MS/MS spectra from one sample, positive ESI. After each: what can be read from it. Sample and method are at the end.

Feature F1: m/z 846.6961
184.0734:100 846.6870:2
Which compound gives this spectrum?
[M+H]+ of PC 40:0, C48H96NO8P (rule-based lipid annotation).
Peaks: 184.0734 C5H15NO4P+ | 846.6870 C48H97NO8P+ (precursor)

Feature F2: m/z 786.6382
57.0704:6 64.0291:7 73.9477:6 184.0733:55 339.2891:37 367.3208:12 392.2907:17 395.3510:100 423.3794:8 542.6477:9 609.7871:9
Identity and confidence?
Composition C45H89NO7P+; not identified further.
Peaks: 57.0704 C4H9+ | 184.0733 C5H15NO4P+ | 339.2891 C21H39O3+ | 367.3208 C23H43O3+ | 392.2907 C24H40O4+• | 395.3510 C25H47O3+

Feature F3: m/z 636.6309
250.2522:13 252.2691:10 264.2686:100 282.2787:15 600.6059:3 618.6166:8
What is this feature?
Fragments are those of a ceramide. Mass fits Cer 18:1;O2/23:0, C41H81NO3, as [M+H]+.
Peaks: 250.2522 C17H32N+ | 252.2691 C17H34N+ | 264.2686 C18H34N+ | 282.2787 C18H36NO+ | 618.6166 C41H80NO2+

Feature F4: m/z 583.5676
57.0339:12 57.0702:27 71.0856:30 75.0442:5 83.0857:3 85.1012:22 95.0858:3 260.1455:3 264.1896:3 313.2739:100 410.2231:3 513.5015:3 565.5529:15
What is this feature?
Composition C37H75O4+; not identified further.
Peaks: 57.0339 C3H5O+ | 57.0702 C4H9+ | 71.0856 C5H11+ | 75.0442 C3H7O2+ | 85.1012 C6H13+ | 313.2739 C19H37O3+

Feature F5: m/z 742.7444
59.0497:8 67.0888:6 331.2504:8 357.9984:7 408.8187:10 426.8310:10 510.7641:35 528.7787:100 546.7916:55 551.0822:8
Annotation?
Not annotated.

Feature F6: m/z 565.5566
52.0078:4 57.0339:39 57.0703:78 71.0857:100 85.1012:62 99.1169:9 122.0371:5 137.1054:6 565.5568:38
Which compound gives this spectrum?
Composition C37H73O3+; not identified further. Another ion of the same compound would help confirm this.
Peaks: 57.0339 C3H5O+ | 57.0703 C4H9+ | 71.0857 C5H11+ | 85.1012 C6H13+ | 99.1169 C7H15+ | 565.5568 C37H73O3+ (precursor)

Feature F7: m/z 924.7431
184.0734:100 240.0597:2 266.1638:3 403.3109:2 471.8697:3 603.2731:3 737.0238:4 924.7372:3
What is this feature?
Lipid: PC 46:3 (C54H102NO8P, [M+H]+).
Peaks: 184.0734 C5H15NO4P+ | 924.7372 C54H103NO8P+ (precursor)

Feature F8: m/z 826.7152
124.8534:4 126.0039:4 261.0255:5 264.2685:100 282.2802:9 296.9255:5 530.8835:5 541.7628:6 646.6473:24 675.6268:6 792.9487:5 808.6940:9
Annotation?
Fragments are those of a hexosylceramide. Mass fits HexCer 18:1;O2/25:0, C49H95NO8, as [M+H]+. Double-bond positions are not determined.
Peaks: 126.0039 CH4NO6+ | 264.2685 C18H34N+ | 282.2802 C18H36NO+ | 646.6473 C43H84NO2+ | 675.6268 C44H83O4+

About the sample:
Sample origin: Homo sapiens
Instrument: Thermo Q Exactive Orbitrap
Preparation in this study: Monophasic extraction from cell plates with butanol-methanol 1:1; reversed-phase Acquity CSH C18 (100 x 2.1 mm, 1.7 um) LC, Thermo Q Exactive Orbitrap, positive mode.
Sample metadata: extract: butanol-methanol 1:1; genotype: THEM6 knockout 2 (CRISPR); strain: 22Rv1; material: prostate cancer cells; chromatography: Reversed phase; Acquity CSH C18 (100 x 2.1mm, 1.7um)
Title: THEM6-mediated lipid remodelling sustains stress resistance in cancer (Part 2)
